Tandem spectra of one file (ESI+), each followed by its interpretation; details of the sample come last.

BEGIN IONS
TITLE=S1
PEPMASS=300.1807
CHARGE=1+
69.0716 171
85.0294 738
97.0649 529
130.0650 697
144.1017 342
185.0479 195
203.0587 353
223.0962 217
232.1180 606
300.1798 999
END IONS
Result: Peaks explained: 232.1180 C10H18NO5+, 130.0650 C9H8N+, 97.0649 C6H9O+, 85.0294 C4H5O2+. [M+H]+ of CAR 8:2;O, C15H25NO5 (rule-based lipid annotation). It comes off at 2.4 min.

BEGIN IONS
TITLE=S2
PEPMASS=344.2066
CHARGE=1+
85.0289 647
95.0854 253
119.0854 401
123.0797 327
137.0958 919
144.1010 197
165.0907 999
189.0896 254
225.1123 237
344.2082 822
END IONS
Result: Fragment formulas: 165.0907 C10H13O2+, 137.0958 C9H13O+, 123.0797 C8H11O+, 119.0854 C9H11+, 95.0854 C7H11+, 85.0289 C4H5O2+. [M+H]+ of CAR 10:2;O2, C17H29NO6 (rule-based lipid annotation). The places of the oxygens and of any double bond are not determined. It comes off at 3.1 min.

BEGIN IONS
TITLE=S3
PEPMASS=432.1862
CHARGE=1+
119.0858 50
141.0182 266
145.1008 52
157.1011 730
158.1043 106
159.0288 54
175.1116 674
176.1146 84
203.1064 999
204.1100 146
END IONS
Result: Likely formula C19H26O10 ([M+NH4]+, ion C19H30NO10+). (p = 0.96). It comes off at 2.9 min.

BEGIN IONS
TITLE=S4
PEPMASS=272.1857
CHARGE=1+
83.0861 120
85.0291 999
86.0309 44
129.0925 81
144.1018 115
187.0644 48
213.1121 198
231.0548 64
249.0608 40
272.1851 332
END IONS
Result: Fragments: 213.1121 C11H17O4+, 85.0291 C4H5O2+. CAR 7:1, C14H25NO4, [M+H]+; acylcarnitine by its class-specific fragments. It comes off at 3.0 min.

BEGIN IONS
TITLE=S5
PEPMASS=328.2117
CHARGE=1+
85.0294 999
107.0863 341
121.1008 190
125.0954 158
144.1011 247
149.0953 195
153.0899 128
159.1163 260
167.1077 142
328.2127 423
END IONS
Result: Lipid: CAR 10:2;O (C17H29NO5, [M+H]+). It comes off at 3.0 min.

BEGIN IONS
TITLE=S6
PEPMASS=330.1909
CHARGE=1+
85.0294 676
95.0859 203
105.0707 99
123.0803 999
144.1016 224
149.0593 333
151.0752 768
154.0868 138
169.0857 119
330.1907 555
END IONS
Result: [M+H]+ of CAR 9:2;O2, C16H27NO6 (rule-based lipid annotation). It comes off at 2.7 min.

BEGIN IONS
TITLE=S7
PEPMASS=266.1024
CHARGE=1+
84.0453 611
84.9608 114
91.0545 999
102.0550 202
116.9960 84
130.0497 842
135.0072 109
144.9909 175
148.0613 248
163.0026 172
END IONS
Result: Main product ions: 148.0613 C5H10NO4+, 130.0497 C5H8NO3+, 91.0545 C7H7+, 84.0453 C4H6NO+. [M+H]+ of C13H15NO5. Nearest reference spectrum N-Phenylacetylglutamic acid, C(C(=O)NC(CCC(=O)O)C(=O)O)c1ccccc1; the fit is partial, so an isomer is as likely. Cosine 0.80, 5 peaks. It comes off at 2.7 min.

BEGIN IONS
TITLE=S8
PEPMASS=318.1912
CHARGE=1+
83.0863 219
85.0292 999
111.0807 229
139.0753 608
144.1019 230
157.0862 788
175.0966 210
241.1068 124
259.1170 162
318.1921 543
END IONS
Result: Main product ions: 157.0862 C8H13O3+, 139.0753 C8H11O2+, 85.0292 C4H5O2+. CAR 8:1;O2, C15H27NO6, [M+H]+; acylcarnitine by its class-specific fragments. It comes off at 2.5 min.

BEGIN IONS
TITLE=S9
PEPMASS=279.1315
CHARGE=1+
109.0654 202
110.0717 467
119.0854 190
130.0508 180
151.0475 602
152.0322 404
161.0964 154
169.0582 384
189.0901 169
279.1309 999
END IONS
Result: Fragment formulas: 169.0582 C5H10N2NaO3+, 152.0322 C5H7NNaO3+, 151.0475 C5H8N2NaO2+, 130.0508 C5H8NO3+, 119.0854 C9H11+, 109.0654 C7H9O+. Likely formula C12H20N2O4 ([M+Na]+, ion C12H20N2NaO4+). (p = 0.98). It comes off at 3.0 min.
Structure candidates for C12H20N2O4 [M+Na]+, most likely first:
- C=CCCCCC(=O)NC(CCC(N)=O)C(=O)O (in silico): 0.11
- N(2)-[(2E)-3-methylhex-2-enoyl]-glutamine, CCCC(C)=CC(=O)NC(CCC(N)=O)C(=O)O: 0.10
- something else: 0.79

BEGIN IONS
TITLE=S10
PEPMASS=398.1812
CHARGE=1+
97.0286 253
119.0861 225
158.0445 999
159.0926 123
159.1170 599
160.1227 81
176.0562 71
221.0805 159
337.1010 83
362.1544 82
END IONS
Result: Peaks explained: 159.1170 C12H15+, 158.0445 C6H8NO4+. Likely formula C19H27NO8 ([M+H]+, ion C19H28NO8+). (p = 0.91). It comes off at 3.1 min.

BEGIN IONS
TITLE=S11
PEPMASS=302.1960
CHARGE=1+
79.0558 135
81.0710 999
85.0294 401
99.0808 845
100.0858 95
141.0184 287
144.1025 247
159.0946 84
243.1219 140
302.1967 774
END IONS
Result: Peaks explained: 243.1219 C12H19O5+, 144.1025 C7H14NO2+, 141.0184 C6H5O4+, 99.0808 C6H11O+, 85.0294 C4H5O2+. Lipid: CAR 8:1;O (C15H27NO5, [M+H]+). It comes off at 2.7 min.

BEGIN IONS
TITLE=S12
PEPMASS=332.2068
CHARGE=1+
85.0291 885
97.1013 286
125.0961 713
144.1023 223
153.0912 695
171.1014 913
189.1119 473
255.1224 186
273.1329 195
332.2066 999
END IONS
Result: Assigned ions: 171.1014 C9H15O3+, 153.0912 C9H13O2+, 125.0961 C8H13O+, 85.0291 C4H5O2+. Lipid: CAR 9:1;O2 (C16H29NO6, [M+H]+). It comes off at 3.0 min.

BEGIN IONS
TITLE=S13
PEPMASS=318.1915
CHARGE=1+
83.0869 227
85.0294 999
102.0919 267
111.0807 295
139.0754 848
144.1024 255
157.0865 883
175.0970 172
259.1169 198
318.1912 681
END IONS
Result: Fragments: 157.0865 C8H13O3+, 139.0754 C8H11O2+, 111.0807 C7H11O+, 85.0294 C4H5O2+. Fragments are those of a acylcarnitine. Mass fits CAR 8:1;O2, C15H27NO6, as [M+H]+. It comes off at 2.5 min.

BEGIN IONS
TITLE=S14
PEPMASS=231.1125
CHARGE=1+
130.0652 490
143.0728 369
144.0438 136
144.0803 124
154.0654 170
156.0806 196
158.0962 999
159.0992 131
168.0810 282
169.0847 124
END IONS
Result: Diagnostic: 130.0652 indolylmethyl (quinolinium). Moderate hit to Tetrahydroharman-3-carboxylic acid, CC1NC(C(=O)O)Cc2c1[nH]c1ccccc21; C13H14N2O2 as [M+H]+. The formula is firmer than the structure. It comes off at 2.4 min.

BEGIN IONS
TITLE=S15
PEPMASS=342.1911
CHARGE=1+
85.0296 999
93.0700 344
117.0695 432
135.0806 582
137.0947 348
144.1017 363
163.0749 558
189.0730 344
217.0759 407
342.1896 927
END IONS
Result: Fragments: 163.0749 C10H11O2+, 144.1017 C7H14NO2+, 135.0806 C9H11O+, 117.0695 C9H9+, 93.0700 C7H9+. CAR 10:3;O2, C17H27NO6, [M+H]+; acylcarnitine by its class-specific fragments. It comes off at 3.1 min.

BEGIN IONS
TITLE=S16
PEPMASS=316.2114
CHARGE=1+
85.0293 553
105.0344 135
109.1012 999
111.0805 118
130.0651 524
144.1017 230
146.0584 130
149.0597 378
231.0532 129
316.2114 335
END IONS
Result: Assigned ions: 109.1012 C8H13+, 85.0293 C4H5O2+. Lipid: CAR 9:1;O (C16H29NO5, [M+H]+). It comes off at 2.9 min.

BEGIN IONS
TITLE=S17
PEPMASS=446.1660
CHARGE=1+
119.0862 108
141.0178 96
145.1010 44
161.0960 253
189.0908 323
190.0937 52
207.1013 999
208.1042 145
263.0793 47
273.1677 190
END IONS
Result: Assigned ions: 207.1013 C12H15O3+, 189.0908 C12H13O2+, 161.0960 C11H13O+. Likely formula C19H24O11 ([M+NH4]+, ion C19H28NO11+). (p = 0.93). It comes off at 3.1 min.

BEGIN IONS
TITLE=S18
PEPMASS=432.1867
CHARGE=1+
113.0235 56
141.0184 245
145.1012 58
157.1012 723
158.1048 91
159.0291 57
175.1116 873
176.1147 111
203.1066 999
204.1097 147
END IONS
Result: Likely formula C19H26O10 ([M+NH4]+, ion C19H30NO10+). (p = 0.96). It comes off at 2.9 min.

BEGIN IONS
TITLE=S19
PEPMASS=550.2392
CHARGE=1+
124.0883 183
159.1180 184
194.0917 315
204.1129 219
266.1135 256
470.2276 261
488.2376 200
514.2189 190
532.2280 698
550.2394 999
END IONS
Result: Level 4: C28H29F2N7O3 | [M+H]+. It comes off at 3.2 min.

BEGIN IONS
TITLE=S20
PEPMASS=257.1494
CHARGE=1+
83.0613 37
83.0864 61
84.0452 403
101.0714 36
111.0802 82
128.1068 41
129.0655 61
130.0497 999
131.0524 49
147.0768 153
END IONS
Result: Fragment formulas: 147.0768 C5H11N2O3+, 130.0497 C5H8NO3+, 111.0802 C7H11O+, 84.0452 C4H6NO+. Likely formula C12H20N2O4 ([M+H]+, ion C12H21N2O4+). Likely class: Carboxylic acids and derivatives. (p = 0.73). It comes off at 3.0 min.
Structure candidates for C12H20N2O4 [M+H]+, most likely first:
- N(2)-[(2E)-3-methylhex-2-enoyl]-glutamine, CCCC(C)=CC(=O)NC(CCC(N)=O)C(=O)O: 0.17
- 5-amino-2-(hept-2-enoylamino)-5-oxopentanoic acid, CCCCC=CC(=O)NC(CCC(N)=O)C(=O)O (in silico): 0.06
- something else: 0.77

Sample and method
Sample origin: Homo sapiens
MS platform: impact
Preparation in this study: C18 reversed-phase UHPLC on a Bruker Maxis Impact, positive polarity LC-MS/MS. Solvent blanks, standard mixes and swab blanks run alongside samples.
Sample: clinical group: non-type 1 diabetes; method: C18 RP-UHPLC, positive mode, Bruker Maxis Impact; material: Urine
Dataset: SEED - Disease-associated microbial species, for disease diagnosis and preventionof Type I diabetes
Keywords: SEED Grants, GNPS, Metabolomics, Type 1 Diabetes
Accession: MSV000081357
